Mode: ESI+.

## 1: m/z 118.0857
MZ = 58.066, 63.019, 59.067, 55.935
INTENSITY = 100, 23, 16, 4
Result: Ion formula C5H12NO2+; adduct and structure open. Retention 0.0 min.
Peaks:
  58.066: C3H8N+ loss of C2H4O2

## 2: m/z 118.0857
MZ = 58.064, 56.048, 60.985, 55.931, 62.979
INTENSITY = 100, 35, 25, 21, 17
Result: Ion formula C5H12NO2+; adduct and structure open. Retention 0.2 min.
Peaks:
  58.064: C3H8N+ loss of C2H4O2
  56.048: C3H6N+ loss of C2H6O2

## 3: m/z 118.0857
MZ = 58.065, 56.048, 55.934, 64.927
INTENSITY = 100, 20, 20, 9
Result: Ion formula C5H12NO2+; adduct and structure open. Retention 0.2 min.
Peaks:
  58.065: C3H8N+ loss of C2H4O2
  56.048: C3H6N+ loss of C2H6O2

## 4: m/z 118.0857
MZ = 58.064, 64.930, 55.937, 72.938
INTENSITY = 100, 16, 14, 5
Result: Ion formula C5H12NO2+; adduct and structure open. Retention 0.2 min.
Peaks:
  58.064: C3H8N+ loss of C2H4O2

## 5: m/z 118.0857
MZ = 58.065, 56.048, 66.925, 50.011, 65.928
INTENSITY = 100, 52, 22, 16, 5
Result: Ion formula C5H12NO2+; adduct and structure open. Retention 0.3 min.
Peaks:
  58.065: C3H8N+ loss of C2H4O2
  56.048: C3H6N+ loss of C2H6O2

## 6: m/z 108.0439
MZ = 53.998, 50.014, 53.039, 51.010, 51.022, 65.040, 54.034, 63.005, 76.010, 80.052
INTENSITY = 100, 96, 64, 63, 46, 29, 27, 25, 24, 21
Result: Ion formula C6H6NO+; adduct and structure open. Retention 0.3 min.
Peaks:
  65.040: C5H5+ loss of HNCO
  54.034: C3H4N+ loss of C3H2O
  53.998: C2NO+ loss of C4H6
  53.039: C4H5+ loss of C2HNO
  51.022: C4H3+ loss of C2H3NO

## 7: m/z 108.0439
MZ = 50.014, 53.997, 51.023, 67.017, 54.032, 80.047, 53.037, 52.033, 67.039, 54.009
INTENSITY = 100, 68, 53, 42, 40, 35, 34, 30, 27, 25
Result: Ion formula C6H6NO+; adduct and structure open. Retention 0.3 min.
Peaks:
  67.017: C4H3O+ loss of C2H3N
  54.032: C3H4N+ loss of C3H2O
  53.997: C2NO+ loss of C4H6
  53.037: C4H5+ loss of C2HNO
  51.023: C4H3+ loss of C2H3NO

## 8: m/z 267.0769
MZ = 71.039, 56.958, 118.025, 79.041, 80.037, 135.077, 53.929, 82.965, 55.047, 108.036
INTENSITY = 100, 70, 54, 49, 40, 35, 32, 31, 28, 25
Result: No annotation. Retention 0.4 min.

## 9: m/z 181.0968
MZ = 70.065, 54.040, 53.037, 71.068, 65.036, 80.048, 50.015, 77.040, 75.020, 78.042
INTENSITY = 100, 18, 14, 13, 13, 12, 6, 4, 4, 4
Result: Ion formula C9H13N2O2+; adduct and structure open. Retention 0.6 min.
Peaks:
  70.065: C4H8N+ loss of C5H5NO2
  53.037: C4H5+ loss of C5H8N2O2

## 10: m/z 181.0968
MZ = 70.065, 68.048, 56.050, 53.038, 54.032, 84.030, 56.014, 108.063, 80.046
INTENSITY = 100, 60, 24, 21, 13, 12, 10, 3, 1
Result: Ion formula C9H13N2O2+; adduct and structure open. Retention 0.6 min.
Peaks:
  70.065: C4H8N+ loss of C5H5NO2
  68.048: C4H6N+ loss of C5H7NO2
  56.050: C3H6N+ loss of C6H7NO2
  56.014: C2H2NO+ loss of C7H11NO
  54.032: C3H4N+ loss of C6H9NO2
  53.038: C4H5+ loss of C5H8N2O2

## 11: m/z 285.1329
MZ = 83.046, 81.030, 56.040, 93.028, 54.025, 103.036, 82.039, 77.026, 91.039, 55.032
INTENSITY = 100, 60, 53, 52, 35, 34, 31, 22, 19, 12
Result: Not annotated. Retention 0.6 min.

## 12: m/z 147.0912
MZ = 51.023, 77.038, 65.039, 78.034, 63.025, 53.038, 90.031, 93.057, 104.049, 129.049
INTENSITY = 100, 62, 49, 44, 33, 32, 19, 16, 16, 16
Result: Likely formula C9H10N2 ([M+H]+, ion C9H11N2+). Retention 0.7 min.
Chance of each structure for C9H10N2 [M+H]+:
  Dimethylbenzimidazole, Cc1cc2nc[nH]c2cc1C, p=26%
  2,6-dimethyl-1H-benzimidazole, Cc1ccc2nc(C)[nH]c2c1, p=16%
  2-Phenyl-2-imidazoline, c1ccc(C2=NCCN2)cc1, p=9%
  not listed, p=49%
Peaks:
  104.049: C7H6N+ loss of C2H5N
  78.034: C5H4N+ loss of C4H7N
  77.038: C6H5+ loss of C3H6N2
  65.039: C5H5+ loss of C4H6N2
  53.038: C4H5+ loss of C5H6N2
  51.023: C4H3+ loss of C5H8N2

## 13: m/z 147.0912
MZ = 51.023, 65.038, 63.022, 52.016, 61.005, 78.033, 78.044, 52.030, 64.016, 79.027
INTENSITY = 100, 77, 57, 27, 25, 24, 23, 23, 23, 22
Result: Likely formula C9H10N2 ([M+H]+, ion C9H11N2+). Retention 0.7 min.
Chance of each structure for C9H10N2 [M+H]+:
  Myosmine, c1cncc(C2=NCCC2)c1, p=35%
  2-phenyl-2,3-dihydro-1H-imidazole, C1=CNC(c2ccccc2)N1, p=4%
  not listed, p=61%
Peaks:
  78.033: C5H4N+ loss of C4H7N
  65.038: C5H5+ loss of C4H6N2
  64.016: C4H2N+ loss of C5H9N
  63.022: C5H3+ loss of C4H8N2
  51.023: C4H3+ loss of C5H8N2

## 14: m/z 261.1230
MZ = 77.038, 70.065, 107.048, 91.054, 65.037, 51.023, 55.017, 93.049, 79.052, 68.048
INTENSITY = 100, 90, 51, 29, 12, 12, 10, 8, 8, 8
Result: cyclo(tyrosyl-prolyl), O=C1NC(Cc2ccc(O)cc2)C(=O)N2CCCC12 or a close isomer (C14H16N2O3, [M+H]+). Likely class: Carboxylic acids and derivatives. Retention 0.9 min.
Chance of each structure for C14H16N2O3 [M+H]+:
  cyclo(tyrosyl-prolyl), O=C1NC(Cc2ccc(O)cc2)C(=O)N2CCCC12, p=90%
  not listed, p=10%
Peaks:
  107.048: C7H7O+ loss of C7H10N2O2
  91.054: C7H7+ loss of C7H10N2O3
  77.038: C6H5+ loss of C8H12N2O3
  70.065: C4H8N+ loss of C10H9NO3
  68.048: C4H6N+ loss of C10H11NO3
  65.037: C5H5+ loss of C9H12N2O3
  55.017: C3H3O+
  51.023: C4H3+

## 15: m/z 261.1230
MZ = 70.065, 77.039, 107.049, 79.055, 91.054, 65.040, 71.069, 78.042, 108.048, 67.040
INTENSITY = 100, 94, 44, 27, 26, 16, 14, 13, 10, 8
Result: cyclo(tyrosyl-prolyl), O=C1NC(Cc2ccc(O)cc2)C(=O)N2CCCC12 or a close isomer (C14H16N2O3, [M+H]+). Likely class: Carboxylic acids and derivatives. Retention 1.0 min.
Chance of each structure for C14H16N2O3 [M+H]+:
  cyclo(tyrosyl-prolyl), O=C1NC(Cc2ccc(O)cc2)C(=O)N2CCCC12, p=91%
  not listed, p=9%
Peaks:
  107.049: C7H7O+ loss of C7H10N2O2
  91.054: C7H7+ loss of C7H10N2O3
  79.055: C6H7+ loss of C8H10N2O3
  77.039: C6H5+ loss of C8H12N2O3
  70.065: C4H8N+ loss of C10H9NO3
  65.040: C5H5+ loss of C9H12N2O3

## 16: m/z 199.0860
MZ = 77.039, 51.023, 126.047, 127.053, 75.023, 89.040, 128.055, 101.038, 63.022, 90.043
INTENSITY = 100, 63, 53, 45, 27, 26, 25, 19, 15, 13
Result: Likely formula C12H10N2O ([M+H]+, ion C12H11N2O+). Retention 1.0 min.
Peaks:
  127.053: C10H7+ loss of C2H4N2O
  101.038: C8H5+ loss of C4H6N2O
  89.040: C7H5+ loss of C5H6N2O
  77.039: C6H5+ loss of C6H6N2O
  63.022: C5H3+ loss of C7H8N2O
  51.023: C4H3+ loss of C8H8N2O

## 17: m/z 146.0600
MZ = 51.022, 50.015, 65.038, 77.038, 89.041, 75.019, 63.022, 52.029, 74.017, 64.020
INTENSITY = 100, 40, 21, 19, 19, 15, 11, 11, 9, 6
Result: Ion formula C9H8NO+; adduct and structure open. Retention 1.1 min.
Peaks:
  77.038: C6H5+ loss of C3H3NO
  65.038: C5H5+ loss of C4H3NO
  63.022: C5H3+ loss of C4H5NO
  51.022: C4H3+ loss of C5H5NO

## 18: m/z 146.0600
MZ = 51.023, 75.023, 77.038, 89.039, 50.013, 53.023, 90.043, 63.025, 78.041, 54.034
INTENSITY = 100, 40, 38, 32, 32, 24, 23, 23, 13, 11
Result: Ion formula C9H8NO+; adduct and structure open. Retention 1.1 min.
Peaks:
  89.039: C7H5+ loss of C2H3NO
  77.038: C6H5+ loss of C3H3NO
  54.034: C3H4N+ loss of C6H4O
  51.023: C4H3+ loss of C5H5NO

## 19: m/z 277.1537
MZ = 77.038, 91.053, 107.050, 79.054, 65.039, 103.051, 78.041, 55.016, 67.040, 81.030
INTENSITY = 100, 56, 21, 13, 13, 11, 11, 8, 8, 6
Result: Likely formula C15H20N2O3 ([M+H]+, ion C15H21N2O3+). Likely class: Carboxylic acids and derivatives. Retention 1.1 min.
Chance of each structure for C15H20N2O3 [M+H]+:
  Cyclo(Tyr-Leu), CC(C)CC1NC(=O)C(Cc2ccc(O)cc2)NC1=O, p=23%
  not listed, p=77%
Peaks:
  107.050: C7H7O+ loss of C8H14N2O2
  103.051: C3H7N2O2+ loss of C12H14O
  91.053: C7H7+ loss of C8H14N2O3
  79.054: C6H7+ loss of C9H14N2O3
  77.038: C6H5+
  65.039: C5H5+

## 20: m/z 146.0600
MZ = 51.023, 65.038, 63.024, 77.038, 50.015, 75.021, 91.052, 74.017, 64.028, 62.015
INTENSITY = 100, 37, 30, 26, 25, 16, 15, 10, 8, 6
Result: Ion formula C9H8NO+; adduct and structure open. Retention 1.1 min.
Peaks:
  91.052: C7H7+ loss of C2HNO
  77.038: C6H5+ loss of C3H3NO
  65.038: C5H5+ loss of C4H3NO
  63.024: C5H3+ loss of C4H5NO
  51.023: C4H3+ loss of C5H5NO

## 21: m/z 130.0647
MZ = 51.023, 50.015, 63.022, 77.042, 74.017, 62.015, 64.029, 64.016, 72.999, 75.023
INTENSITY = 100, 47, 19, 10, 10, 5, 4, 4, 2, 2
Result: C9H7N, seen as [M+H]+. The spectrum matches Quinoline, c1ccc2ncccc2c1 (MSI level 2). Belongs to Organoheterocyclic compounds > Quinolines and derivatives. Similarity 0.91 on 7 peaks. Retention 1.2 min.
Peaks:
  63.022: C5H3+ loss of C4H5N
  51.023: C4H3+ loss of C5H5N

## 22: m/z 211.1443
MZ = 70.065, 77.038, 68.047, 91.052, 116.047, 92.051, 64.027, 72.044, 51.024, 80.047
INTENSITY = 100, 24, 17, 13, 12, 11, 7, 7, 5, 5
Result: Likely formula C11H18N2O2 ([M+H]+, ion C11H19N2O2+). Likely class: Carboxylic acids and derivatives. Retention 1.2 min.
Chance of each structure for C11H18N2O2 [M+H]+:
  Cyclo(proline-leucine), CC(C)CC1NC(=O)C2CCCN2C1=O, p=49%
  not listed, p=51%
Peaks:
  77.038: C6H5+ loss of C5H14N2O2
  72.044: C3H6NO+ loss of C8H13NO
  70.065: C4H8N+ loss of C7H11NO2
  51.024: C4H3+ loss of C7H16N2O2

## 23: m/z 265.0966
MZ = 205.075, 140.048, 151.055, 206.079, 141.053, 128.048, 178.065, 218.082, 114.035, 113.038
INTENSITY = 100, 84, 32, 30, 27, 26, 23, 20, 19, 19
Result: Likely formula C16H12N2O2 ([M+H]+, ion C16H13N2O2+). Retention 1.2 min.
Chance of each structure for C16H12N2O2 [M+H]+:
  Perlolyrine, OCc1ccc(-c2nccc3c2[nH]c2ccccc23)o1, p=21%
  2-(1H-indolizino[8,7-b]indol-2-yl)acetic acid, O=C(O)CC1=Cn2ccc3c4ccccc4nc-3c2C1, p=7%
  [2-(9H-pyrido[3,4-b]indol-1-yl)furan-3-yl]methanol, OCc1ccoc1-c1nccc2c1[nH]c1ccccc12, p=3%
  not listed, p=69%
Peaks:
  205.075: C14H9N2+ loss of C2H4O2
  178.065: C13H8N+ loss of C3H5NO2
  151.055: C12H7+ loss of C4H6N2O2
  140.048: C10H6N+ loss of C6H7NO2
  128.048: C9H6N+ loss of C7H7NO2
  113.038: C9H5+ loss of C7H8N2O2

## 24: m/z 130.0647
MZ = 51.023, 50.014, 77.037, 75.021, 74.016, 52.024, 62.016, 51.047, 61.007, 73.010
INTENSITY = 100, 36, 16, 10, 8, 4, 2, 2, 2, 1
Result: [M+H]+ of Quinoline (C9H7N); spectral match. c1ccc2ncccc2c1. Belongs to Quinolines and derivatives. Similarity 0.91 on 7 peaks. Retention 1.2 min.
Peaks:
  77.037: C6H5+ phenyl
  51.023: C4H3+ loss of C5H5N

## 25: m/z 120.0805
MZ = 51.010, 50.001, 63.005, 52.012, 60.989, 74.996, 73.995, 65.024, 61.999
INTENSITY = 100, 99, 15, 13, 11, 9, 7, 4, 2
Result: Ion formula C8H10N+; adduct and structure open. Retention 1.3 min.
Peaks:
  50.001: C3N+ loss of C5H10

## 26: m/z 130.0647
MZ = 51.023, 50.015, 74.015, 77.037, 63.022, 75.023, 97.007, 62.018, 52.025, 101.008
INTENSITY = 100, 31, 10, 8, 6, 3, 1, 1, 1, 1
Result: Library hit: Quinoline; C9H7N; [M+H]+; c1ccc2ncccc2c1. Class: Quinolines and derivatives. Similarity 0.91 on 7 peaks. Retention 1.3 min.
Peaks:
  77.037: C6H5+ phenyl
  63.022: C5H3+ loss of C4H5N
  51.023: C4H3+ loss of C5H5N

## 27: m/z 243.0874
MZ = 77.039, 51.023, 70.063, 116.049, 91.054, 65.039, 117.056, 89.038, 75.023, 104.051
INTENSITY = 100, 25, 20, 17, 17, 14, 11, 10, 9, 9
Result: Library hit: lumichrome; C12H10N4O2; [M+H]+; Cc1cc2nc3nc(O)nc(O)c3nc2cc1C. (Pteridines and derivatives). Retention 1.3 min.
Peaks:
  116.049: C8H6N+ loss of C4H5N3O2
  91.054: C7H7+ loss of C5H4N4O2
  89.038: C7H5+ loss of C5H6N4O2
  77.039: C6H5+ phenyl
  65.039: C5H5+ loss of C7H6N4O2
  51.023: C4H3+ loss of C8H8N4O2

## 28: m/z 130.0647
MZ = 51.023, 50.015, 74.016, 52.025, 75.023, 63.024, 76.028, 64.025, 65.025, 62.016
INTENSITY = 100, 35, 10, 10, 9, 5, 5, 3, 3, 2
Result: Putatively Quinoline (C9H7N, [M+H]+): c1ccc2ncccc2c1. Class: Organoheterocyclic compounds > Quinolines and derivatives. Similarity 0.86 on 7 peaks. Retention 1.3 min.
Peaks:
  63.024: C5H3+ loss of C4H5N
  51.023: C4H3+ loss of C5H5N

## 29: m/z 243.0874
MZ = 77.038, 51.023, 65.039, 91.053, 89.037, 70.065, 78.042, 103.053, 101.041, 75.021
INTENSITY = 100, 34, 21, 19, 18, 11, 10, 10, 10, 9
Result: Level 3: C12H10N4O2 | [M+H]+ | lumichrome or isomer | Cc1cc2nc3nc(O)nc(O)c3nc2cc1C. (Organoheterocyclic compounds > Pteridines and derivatives). Retention 1.3 min.
Peaks:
  103.053: C8H7+ loss of C4H4N4O2
  91.053: C7H7+ loss of C5H4N4O2
  77.038: C6H5+ loss of C6H6N4O2
  65.039: C5H5+ loss of C7H6N4O2
  51.023: C4H3+ loss of C8H8N4O2

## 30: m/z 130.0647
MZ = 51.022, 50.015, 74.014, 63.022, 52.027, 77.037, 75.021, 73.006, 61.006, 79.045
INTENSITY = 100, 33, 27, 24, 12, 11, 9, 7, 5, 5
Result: [M+H]+ of Quinoline (C9H7N); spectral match. c1ccc2ncccc2c1. (Organoheterocyclic compounds > Quinolines and derivatives). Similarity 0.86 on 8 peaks. Retention 1.3 min.
Peaks:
  77.037: C6H5+ phenyl
  63.022: C5H3+ loss of C4H5N
  51.022: C4H3+ loss of C5H5N

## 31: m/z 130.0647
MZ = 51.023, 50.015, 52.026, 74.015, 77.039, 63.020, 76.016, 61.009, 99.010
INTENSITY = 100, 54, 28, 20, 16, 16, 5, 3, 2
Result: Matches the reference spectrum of Quinoline. Formula C9H7N, ion [M+H]+, structure c1ccc2ncccc2c1. (Organoheterocyclic compounds / Quinolines and derivatives). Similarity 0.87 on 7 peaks. Retention 1.3 min.
Peaks:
  77.039: C6H5+ phenyl
  51.023: C4H3+ loss of C5H5N

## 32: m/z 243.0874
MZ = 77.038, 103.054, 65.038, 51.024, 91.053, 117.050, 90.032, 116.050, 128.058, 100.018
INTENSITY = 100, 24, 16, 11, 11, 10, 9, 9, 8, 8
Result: Formula C12H10N4O2, ion [M+H]+. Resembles lumichrome (Cc1cc2nc3nc(O)nc(O)c3nc2cc1C) but not peak for peak; possibly an isomer. Compound class: Organoheterocyclic compounds / Pteridines and derivatives. Retention 1.3 min.
Peaks:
  116.050: C8H6N+ loss of C4H5N3O2
  103.054: C8H7+ loss of C4H4N4O2
  91.053: C7H7+ loss of C5H4N4O2
  90.032: C6H4N+ loss of C6H7N3O2
  77.038: C6H5+ loss of C6H6N4O2
  65.038: C5H5+ loss of C7H6N4O2
  51.024: C4H3+ loss of C8H8N4O2

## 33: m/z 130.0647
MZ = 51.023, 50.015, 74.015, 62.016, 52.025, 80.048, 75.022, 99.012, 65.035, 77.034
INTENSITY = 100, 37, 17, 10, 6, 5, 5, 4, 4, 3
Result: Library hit: Quinoline; C9H7N; [M+H]+; c1ccc2ncccc2c1. No standard was run, so an isomer is possible. (Organoheterocyclic compounds > Quinolines and derivatives). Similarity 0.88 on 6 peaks. Retention 1.4 min.
Peaks:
  51.023: C4H3+ loss of C5H5N

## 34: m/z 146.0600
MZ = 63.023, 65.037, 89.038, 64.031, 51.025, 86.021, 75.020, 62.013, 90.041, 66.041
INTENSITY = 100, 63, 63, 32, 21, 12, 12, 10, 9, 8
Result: Ion formula C9H8NO+; adduct and structure open. Likely class: Indoles and derivatives. Retention 1.4 min.
Peaks:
  89.038: C7H5+ loss of C2H3NO
  65.037: C5H5+ loss of C4H3NO
  63.023: C5H3+ loss of C4H5NO

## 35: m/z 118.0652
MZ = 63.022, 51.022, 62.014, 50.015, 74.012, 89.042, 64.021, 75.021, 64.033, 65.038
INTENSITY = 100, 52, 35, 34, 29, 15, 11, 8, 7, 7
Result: Ion formula C8H8N+; adduct and structure open. Likely class: Indoles and derivatives. Retention 1.4 min.
Peaks:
  65.038: C5H5+ loss of C3H3N
  63.022: C5H3+ loss of C3H5N
  51.022: C4H3+ loss of C4H5N

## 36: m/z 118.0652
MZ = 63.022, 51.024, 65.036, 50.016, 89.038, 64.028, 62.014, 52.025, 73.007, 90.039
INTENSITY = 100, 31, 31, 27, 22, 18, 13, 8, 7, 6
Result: Ion formula C8H8N+; adduct and structure open. Likely class: Indoles and derivatives. Retention 1.4 min.
Peaks:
  89.038: C7H5+ loss of CH3N
  63.022: C5H3+ loss of C3H5N
  51.024: C4H3+ loss of C4H5N

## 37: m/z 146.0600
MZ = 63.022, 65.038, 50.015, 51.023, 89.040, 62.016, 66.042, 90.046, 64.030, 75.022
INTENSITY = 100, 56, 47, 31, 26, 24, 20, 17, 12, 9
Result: Ion formula C9H8NO+; adduct and structure open. Likely class: Indoles and derivatives. Retention 1.4 min.
Peaks:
  65.038: C5H5+ loss of C4H3NO
  63.022: C5H3+ loss of C4H5NO
  51.023: C4H3+ loss of C5H5NO

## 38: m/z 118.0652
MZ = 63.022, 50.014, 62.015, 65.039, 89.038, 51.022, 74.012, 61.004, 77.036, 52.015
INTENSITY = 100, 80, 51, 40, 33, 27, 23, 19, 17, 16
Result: Ion formula C8H8N+; adduct and structure open. Likely class: Indoles and derivatives. Retention 1.4 min.
Peaks:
  89.038: C7H5+ loss of CH3N
  65.039: C5H5+ loss of C3H3N
  63.022: C5H3+ loss of C3H5N
  51.022: C4H3+ loss of C4H5N

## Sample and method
Source: Antarctic bacteria
Acquired on: Agilent QTOF
Study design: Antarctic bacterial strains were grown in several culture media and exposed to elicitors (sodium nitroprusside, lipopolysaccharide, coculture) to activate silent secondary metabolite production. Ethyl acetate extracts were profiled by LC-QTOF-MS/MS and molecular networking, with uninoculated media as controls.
Sample: medium: M2
Dataset: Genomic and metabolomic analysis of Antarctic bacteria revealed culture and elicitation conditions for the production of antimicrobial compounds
Tags: Metabolome, Antarctic, Bacteria
